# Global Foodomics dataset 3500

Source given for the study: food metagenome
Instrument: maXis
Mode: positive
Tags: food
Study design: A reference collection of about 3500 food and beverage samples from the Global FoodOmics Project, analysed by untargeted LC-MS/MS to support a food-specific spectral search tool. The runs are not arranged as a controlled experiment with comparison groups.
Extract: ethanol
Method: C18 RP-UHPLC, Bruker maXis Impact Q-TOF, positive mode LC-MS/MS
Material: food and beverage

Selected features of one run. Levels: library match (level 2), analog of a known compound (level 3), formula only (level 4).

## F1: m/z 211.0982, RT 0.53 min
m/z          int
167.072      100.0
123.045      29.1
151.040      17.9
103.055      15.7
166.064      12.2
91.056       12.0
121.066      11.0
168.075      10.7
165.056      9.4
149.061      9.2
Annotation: Composition C11H15O4+; not identified further. Confidence 1.00.
Chance of each structure for C11H14O4 [M+H]+: 0.10 3-(4-hydroxy-3,5-dimethoxyphenyl)propanal, COc1cc(CCC=O)cc(OC)c1O; 0.90 none of these
Peaks: 91.056 = C7H7+; 103.055 = C8H7+; 121.066 = C8H9O+; 123.045 = C7H7O2+; 149.061 = C9H9O2+; 151.040 = C8H7O3+; 165.056 = C9H9O3+; 167.072 = C9H11O3+

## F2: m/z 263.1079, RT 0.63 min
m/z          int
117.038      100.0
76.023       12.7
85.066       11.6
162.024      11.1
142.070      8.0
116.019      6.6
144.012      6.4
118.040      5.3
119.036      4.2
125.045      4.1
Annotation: C10H19N2O4S+; most likely C10H18N2O4S as [M+H]+. No structure assigned. Confidence 0.93.
Peaks: 76.023 = C2H6NS+; 85.066 = C5H9O+; 116.019 = C4H6NOS+; 117.038 = C5H9OS+; 119.036 = C4H7O4+; 142.070 = C7H12NS+; 144.012 = C5H6NO2S+; 162.024 = C5H8NO3S+

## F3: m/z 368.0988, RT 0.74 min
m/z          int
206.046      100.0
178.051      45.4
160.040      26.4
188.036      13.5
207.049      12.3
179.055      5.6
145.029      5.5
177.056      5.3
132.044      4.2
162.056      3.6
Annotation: C16H18NO9+; most likely C16H17NO9 as [M+H]+. No structure assigned. Confidence 0.98.
Chance of each structure for C16H17NO9 [M+H]+: 0.16 Xanthurenate-8-O-glucoside, O=C(O)c1cc(O)c2cccc(OC3OC(CO)C(O)C(O)C3O)c2n1; 0.84 none of these
Peaks: 132.044 = C8H6NO+; 145.029 = C9H5O2+; 160.040 = C9H6NO2+; 177.056 = C10H9O3+; 178.051 = C9H8NO3+; 188.036 = C10H6NO3+; 206.046 = C10H8NO4+

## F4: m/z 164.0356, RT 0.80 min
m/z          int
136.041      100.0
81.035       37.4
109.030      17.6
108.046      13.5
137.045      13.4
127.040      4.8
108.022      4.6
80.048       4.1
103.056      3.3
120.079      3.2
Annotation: Composition C8H6NO3+; not identified further. Confidence 0.99.
Chance of each structure for C8H5NO3 [M+H]+: 0.24 6-hydroxy-1,3-benzoxazole-2-carbaldehyde, O=Cc1nc2ccc(O)cc2o1; 0.12 5-hydroxy-1,3-benzoxazole-2-carbaldehyde, O=Cc1nc2cc(O)ccc2o1; 0.64 none of these
Peaks: 81.035 = C5H5O+; 108.046 = C6H6NO+; 109.030 = C6H5O2+; 136.041 = C7H6NO2+

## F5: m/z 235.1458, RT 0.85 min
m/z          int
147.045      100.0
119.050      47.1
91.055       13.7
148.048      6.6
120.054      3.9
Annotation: Neutral formula C13H18N2O2 ([M+H]+); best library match Coumaroyl putrescin, SMILES NCCCCNC(=O)C=Cc1ccc(O)cc1.
Peaks: 91.055 = C7H7+ benzyl/tropylium; 119.050 = C8H7O+ (piece *C=Cc1ccc(O)cc1); 147.045 = C9H7O2+ coumaroyl acylium

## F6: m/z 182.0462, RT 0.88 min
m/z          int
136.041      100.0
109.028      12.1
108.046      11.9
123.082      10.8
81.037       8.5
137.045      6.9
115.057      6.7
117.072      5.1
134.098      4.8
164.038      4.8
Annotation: C8H8NO4+; most likely C8H7NO4 as [M+H]+. No structure assigned. Confidence 0.97.
Peaks: 108.046 = C6H6NO+; 109.028 = C6H5O2+; 136.041 = C7H6NO2+; 164.038 = C8H6NO3+

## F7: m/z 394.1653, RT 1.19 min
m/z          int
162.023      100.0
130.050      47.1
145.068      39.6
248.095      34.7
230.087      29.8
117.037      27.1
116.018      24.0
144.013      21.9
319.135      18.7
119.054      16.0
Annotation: C15H28N3O7S+; most likely C15H27N3O7S as [M+H]+. No structure assigned. Confidence 0.95.
Chance of each structure for C15H27N3O7S [M+H]+: 0.28 NC(CCC(=O)NC(CSCCCCCO)C(=O)NCC(=O)O)C(=O)O; 0.06 CCCC(O)CSCC(NC(=O)CCC(N)C(=O)O)C(=O)NCC(=O)O; 0.04 CC(C)(CCO)SCC(NC(=O)CCC(N)C(=O)O)C(=O)NCC(=O)O; 0.62 none of these
Peaks: 116.018 = C4H6NOS+; 119.054 = C5H11OS+; 130.050 = C5H8NO3+; 144.013 = C5H6NO2S+; 162.023 = C5H8NO3S+; 230.087 = C10H16NO3S+; 319.135 = C13H23N2O5S+

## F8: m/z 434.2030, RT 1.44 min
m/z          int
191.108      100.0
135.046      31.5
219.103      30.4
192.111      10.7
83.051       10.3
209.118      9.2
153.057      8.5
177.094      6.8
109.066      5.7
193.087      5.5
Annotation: C19H32NO10+; most likely C19H28O10 as [M+NH4]+. No structure assigned. Confidence 0.96.
Peaks: 83.051 = C5H7O+; 109.066 = C7H9O+; 135.046 = C8H7O2+; 153.057 = C8H9O3+; 177.094 = C11H13O2+; 191.108 = C12H15O2+; 193.087 = C11H13O3+; 209.118 = C12H17O3+; 219.103 = C13H15O3+

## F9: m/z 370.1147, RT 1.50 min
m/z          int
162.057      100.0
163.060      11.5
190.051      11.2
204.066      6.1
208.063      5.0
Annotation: C16H20NO9+; most likely C16H19NO9 as [M+H]+. No structure assigned. Confidence 0.99.
Peaks: 162.057 = C9H8NO2+; 190.051 = C10H8NO3+; 204.066 = C11H10NO3+; 208.063 = C10H10NO4+

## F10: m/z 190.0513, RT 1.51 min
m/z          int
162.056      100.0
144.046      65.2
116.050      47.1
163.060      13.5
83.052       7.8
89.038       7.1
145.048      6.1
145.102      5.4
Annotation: Composition C10H8NO3+; not identified further. Possibly formed in the source. Confidence 1.00.
Peaks: 89.038 = C7H5+; 116.050 = C8H6N+; 144.046 = C9H6NO+; 162.056 = C9H8NO2+

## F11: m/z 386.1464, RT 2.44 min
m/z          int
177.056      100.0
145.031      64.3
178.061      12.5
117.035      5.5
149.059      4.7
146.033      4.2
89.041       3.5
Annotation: C17H20O9, [M+NH4]+: 3-O-Feruloylquinic acid or an isomer (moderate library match). COc1cc(C=CC(=O)OC2CC(O)(C(=O)O)CC(O)C2O)ccc1O.
Peaks: 117.035 = C8H5O+; 145.031 = C9H5O2+; 177.056 = C10H9O3+

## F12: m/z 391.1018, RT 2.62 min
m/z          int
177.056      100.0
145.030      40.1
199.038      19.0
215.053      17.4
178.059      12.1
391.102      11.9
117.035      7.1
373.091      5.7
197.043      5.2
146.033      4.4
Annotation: C17H20O9, [M+Na]+: 3-O-Feruloylquinic acid or an isomer (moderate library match). COc1cc(C=CC(=O)OC2CC(O)(C(=O)O)CC(O)C2O)ccc1O The isomer 4-Feruloylquinic acid (COc1cc(C=CC(=O)OC2C(O)CC(O)(C(=O)O)CC2O)ccc1O) fits about as well.
Peaks: 117.035 = C8H5O+; 145.030 = C9H5O2+; 177.056 = C10H9O3+; 197.043 = C7H10NaO5+; 199.038 = C10H8NaO3+; 373.091 = C17H18NaO8+; 391.102 = precursor

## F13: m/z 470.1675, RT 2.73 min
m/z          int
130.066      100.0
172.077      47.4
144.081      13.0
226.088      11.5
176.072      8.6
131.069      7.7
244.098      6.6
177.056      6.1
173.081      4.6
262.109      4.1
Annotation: C21H28NO11+; most likely C21H27NO11 as [M+H]+. No structure assigned. Confidence 0.99.
Chance of each structure for C21H27NO11 [M+H]+: 0.09 O=C(Cc1cn(C2OC(CO)C(O)C2O)c2ccccc12)OCC1OC(O)C(O)C(O)C1O (in silico); 0.04 O=C(O)Cc1cn(C2OCC(O)C(O)C2OC2OC(CO)C(O)C(O)C2O)c2ccccc12; 0.03 O=C(Cc1cn(C2OC(CO)C(O)C2O)c2ccccc12)OC1OC(CO)C(O)C(O)C1O (in silico); 0.84 none of these
Peaks: 130.066 = C9H8N+; 144.081 = C10H10N+; 172.077 = C11H10NO+; 176.072 = C10H10NO2+; 177.056 = C10H9O3+; 226.088 = C14H12NO2+; 244.098 = C14H14NO3+; 262.109 = C14H16NO4+

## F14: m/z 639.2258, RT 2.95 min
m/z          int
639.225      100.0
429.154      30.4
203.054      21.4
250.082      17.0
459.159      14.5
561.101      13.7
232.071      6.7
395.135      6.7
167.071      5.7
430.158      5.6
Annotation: C28H40NaO15+; most likely C28H40O15 as [M+Na]+. No structure assigned. Confidence 0.93.
Chance of each structure for C28H40O15 [M+Na]+: 0.14 COc1cc(C(OC2OC(CO)C(O)C(O)C2O)C(CO)Oc2c(OC)cc(CC(O)CO)cc2OC)cc(OC)c1O (in silico); 0.03 COc1cc(C(OC2OC(CO)C(O)C(O)C2O)C(CO)Oc2c(OC)cc(C(O)CCO)cc2OC)cc(OC)c1O (in silico); 0.03 COc1cc(C(O)C(COC2OC(CO)C(O)C(O)C2O)Oc2c(OC)cc(CC(O)CO)cc2OC)cc(OC)c1O (in silico); 0.80 none of these
Peaks: 167.071 = C9H11O3+; 203.054 = C6H12NaO6+; 429.154 = C21H26NaO8+; 639.225 = precursor

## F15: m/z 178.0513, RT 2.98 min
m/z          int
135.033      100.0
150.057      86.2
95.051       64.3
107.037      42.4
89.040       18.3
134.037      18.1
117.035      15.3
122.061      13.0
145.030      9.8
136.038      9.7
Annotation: Composition C9H8NO3+; not identified further. Confidence 1.00.
Peaks: 89.040 = C7H5+; 95.051 = C6H7O+; 117.035 = C8H5O+; 122.061 = C7H8NO+; 150.057 = C8H8NO2+

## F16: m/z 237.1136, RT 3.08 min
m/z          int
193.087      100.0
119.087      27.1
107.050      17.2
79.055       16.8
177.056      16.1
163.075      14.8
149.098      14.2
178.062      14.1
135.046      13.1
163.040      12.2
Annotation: C13H17O4+; most likely C13H16O4 as [M+H]+. No structure assigned. Confidence 0.83.
Peaks: 79.055 = C6H7+; 107.050 = C7H7O+; 119.087 = C9H11+; 135.046 = C8H7O2+; 149.098 = C10H13O+; 163.040 = C9H7O3+; 163.075 = C10H11O2+; 177.056 = C10H9O3+; 193.087 = C11H13O3+

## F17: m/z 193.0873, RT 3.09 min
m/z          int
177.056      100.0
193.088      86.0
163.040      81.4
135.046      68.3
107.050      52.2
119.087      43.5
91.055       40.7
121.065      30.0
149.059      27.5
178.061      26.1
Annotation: Composition C11H13O3+; not identified further. Confidence 0.99. Co-elutes with F16, which gives this ion as a fragment: possibly formed in the source.
Peaks: 91.055 = C7H7+; 107.050 = C7H7O+; 119.087 = C9H11+; 121.065 = C8H9O+; 135.046 = C8H7O2+; 149.059 = C9H9O2+; 163.040 = C9H7O3+; 177.056 = C10H9O3+; 193.088 = precursor

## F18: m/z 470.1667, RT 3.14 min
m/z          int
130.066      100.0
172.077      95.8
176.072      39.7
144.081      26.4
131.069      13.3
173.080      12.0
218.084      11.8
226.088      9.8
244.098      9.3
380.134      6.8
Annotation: C21H28NO11+; most likely C21H27NO11 as [M+H]+. No structure assigned. Confidence 0.99.
Chance of each structure for C21H27NO11 [M+H]+: 0.09 O=C(Cc1cn(C2OC(CO)C(O)C2O)c2ccccc12)OCC1OC(O)C(O)C(O)C1O (in silico); 0.04 O=C(O)Cc1cn(C2OCC(O)C(O)C2OC2OC(CO)C(O)C(O)C2O)c2ccccc12; 0.03 O=C(Cc1cn(C2OC(CO)C(O)C2O)c2ccccc12)OC1OC(CO)C(O)C(O)C1O (in silico); 0.84 none of these
Peaks: 130.066 = C9H8N+; 144.081 = C10H10N+; 172.077 = C11H10NO+; 176.072 = C10H10NO2+; 218.084 = C12H12NO3+; 226.088 = C14H12NO2+; 244.098 = C14H14NO3+

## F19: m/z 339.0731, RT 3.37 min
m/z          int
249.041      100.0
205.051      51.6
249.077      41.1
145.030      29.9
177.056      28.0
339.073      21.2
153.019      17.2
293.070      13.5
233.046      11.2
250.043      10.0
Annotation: C15H15O9+; most likely C15H14O9 as [M+H]+. No structure assigned. Confidence 0.95.
Peaks: 145.030 = C9H5O2+; 153.019 = C7H5O4+; 177.056 = C10H9O3+; 205.051 = C11H9O4+; 233.046 = C12H9O5+; 249.041 = C12H9O6+; 249.077 = C13H13O5+; 293.070 = C14H13O7+; 339.073 = precursor

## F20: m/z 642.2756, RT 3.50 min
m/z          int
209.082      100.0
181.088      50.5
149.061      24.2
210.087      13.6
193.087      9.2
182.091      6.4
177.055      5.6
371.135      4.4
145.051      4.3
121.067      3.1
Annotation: C30H44NO14+; most likely C30H40O14 as [M+NH4]+. No structure assigned. Confidence 0.99.
Peaks: 145.051 = C6H9O4+; 149.061 = C9H9O2+; 177.055 = C10H9O3+; 181.088 = C10H13O3+; 193.087 = C11H13O3+; 371.135 = C17H23O9+

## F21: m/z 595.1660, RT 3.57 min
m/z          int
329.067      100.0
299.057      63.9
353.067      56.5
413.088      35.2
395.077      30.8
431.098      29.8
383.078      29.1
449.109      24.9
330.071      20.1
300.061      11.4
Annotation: Composition C27H31O15+; not identified further. Confidence 1.00.
Peaks: 299.057 = C16H11O6+; 329.067 = C17H13O7+; 353.067 = C19H13O7+; 383.078 = C20H15O8+; 413.088 = C21H17O9+; 431.098 = C21H19O10+; 449.109 = C21H21O11+

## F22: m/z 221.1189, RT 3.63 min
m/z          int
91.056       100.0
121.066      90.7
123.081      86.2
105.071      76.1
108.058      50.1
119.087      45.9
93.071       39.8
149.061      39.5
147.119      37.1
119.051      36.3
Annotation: Composition C13H17O3+; not identified further. Confidence 1.00.
Peaks: 91.056 = C7H7+; 93.071 = C7H9+; 105.071 = C8H9+; 119.051 = C8H7O+; 119.087 = C9H11+; 121.066 = C8H9O+; 123.081 = C8H11O+; 147.119 = C11H15+; 149.061 = C9H9O2+

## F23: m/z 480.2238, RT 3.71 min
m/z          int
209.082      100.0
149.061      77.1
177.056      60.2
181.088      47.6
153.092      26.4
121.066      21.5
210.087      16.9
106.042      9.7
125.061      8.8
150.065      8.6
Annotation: C24H34NO9+; most likely C24H30O9 as [M+NH4]+. No structure assigned. Confidence 0.96.
Peaks: 121.066 = C8H9O+; 125.061 = C7H9O2+; 149.061 = C9H9O2+; 153.092 = C9H13O2+; 177.056 = C10H9O3+; 181.088 = C10H13O3+

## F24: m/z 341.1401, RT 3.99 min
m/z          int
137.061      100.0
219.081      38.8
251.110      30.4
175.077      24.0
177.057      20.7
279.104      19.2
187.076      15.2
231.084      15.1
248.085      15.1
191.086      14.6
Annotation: Composition C20H21O5+; not identified further. Confidence 1.00.
Peaks: 137.061 = C8H9O2+; 175.077 = C11H11O2+; 177.057 = C10H9O3+; 187.076 = C12H11O2+; 191.086 = C15H11+; 219.081 = C16H11O+; 231.084 = C17H11O+; 251.110 = C17H15O2+; 279.104 = C18H15O3+

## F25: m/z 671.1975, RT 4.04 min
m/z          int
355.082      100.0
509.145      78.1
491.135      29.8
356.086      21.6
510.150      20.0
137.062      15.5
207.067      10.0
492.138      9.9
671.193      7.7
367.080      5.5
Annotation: Composition C33H35O15+; not identified further. Confidence 1.00.
Peaks: 137.062 = C8H9O2+; 207.067 = C11H11O4+; 491.135 = C27H23O9+; 509.145 = C27H25O10+

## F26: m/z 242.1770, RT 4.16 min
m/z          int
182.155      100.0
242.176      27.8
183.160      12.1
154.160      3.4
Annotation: C13H24NO3+; most likely C13H23NO3 as [M+H]+. No structure assigned. Confidence 0.74.
Peaks: 182.155 = C11H20NO+; 242.176 = precursor

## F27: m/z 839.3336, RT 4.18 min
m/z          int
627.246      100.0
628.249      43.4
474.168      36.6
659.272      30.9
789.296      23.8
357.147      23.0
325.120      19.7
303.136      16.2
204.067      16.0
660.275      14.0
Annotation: Tentative: Ep-PxB-2 (C41H50N4O15, [M+H]+), COC(=O)C1C(=O)c2c([nH]c(Cc3[nH]c(C=O)c(C)c3CCOC3OC(CO)C(O)C(O)C3O)c2C)C1c1[nH]c(C=C2NC(=O)C(C(O)CO)=C2C)c(C)c1CCC(=O)O, or a close isomer.
Peaks: 204.067 = C11H10NO3+

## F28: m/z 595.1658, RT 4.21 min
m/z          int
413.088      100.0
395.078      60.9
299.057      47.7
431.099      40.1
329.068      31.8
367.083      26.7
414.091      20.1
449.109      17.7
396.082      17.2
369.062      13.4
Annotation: Composition C27H31O15+; not identified further. Confidence 1.00.
Peaks: 299.057 = C16H11O6+; 329.068 = C17H13O7+; 367.083 = C20H15O7+; 369.062 = C19H13O8+; 413.088 = C21H17O9+; 431.099 = C21H19O10+; 449.109 = C21H21O11+

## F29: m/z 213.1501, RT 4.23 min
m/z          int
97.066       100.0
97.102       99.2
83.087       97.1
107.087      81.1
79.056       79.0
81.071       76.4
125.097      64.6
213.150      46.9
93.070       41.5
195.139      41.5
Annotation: Composition C12H21O3+; not identified further. Confidence 1.00.
Peaks: 79.056 = C6H7+; 81.071 = C6H9+; 83.087 = C6H11+; 93.070 = C7H9+; 97.066 = C6H9O+; 97.102 = C7H13+; 107.087 = C8H11+; 125.097 = C8H13O+; 195.139 = C12H19O2+; 213.150 = precursor

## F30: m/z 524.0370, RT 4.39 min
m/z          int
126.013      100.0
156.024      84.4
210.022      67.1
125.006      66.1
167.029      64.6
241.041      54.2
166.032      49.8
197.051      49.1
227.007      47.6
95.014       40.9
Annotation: [M+H]+, C19H17N5O7S3, CON=C(C(=O)NC1C(=O)N2C(C(=O)O)=C(CSC(=O)c3ccco3)CSC12)c1csc(N)n1, Ceftiofur [level 2].
Peaks: 95.014 = C5H3O2+ (piece *C(=O)c1ccco1); 126.013 = C4H4N3S+; 156.024 = C5H6N3OS+ (piece *C(=NOC)c1csc(N)n1); 167.029 = C7H7N2OS+
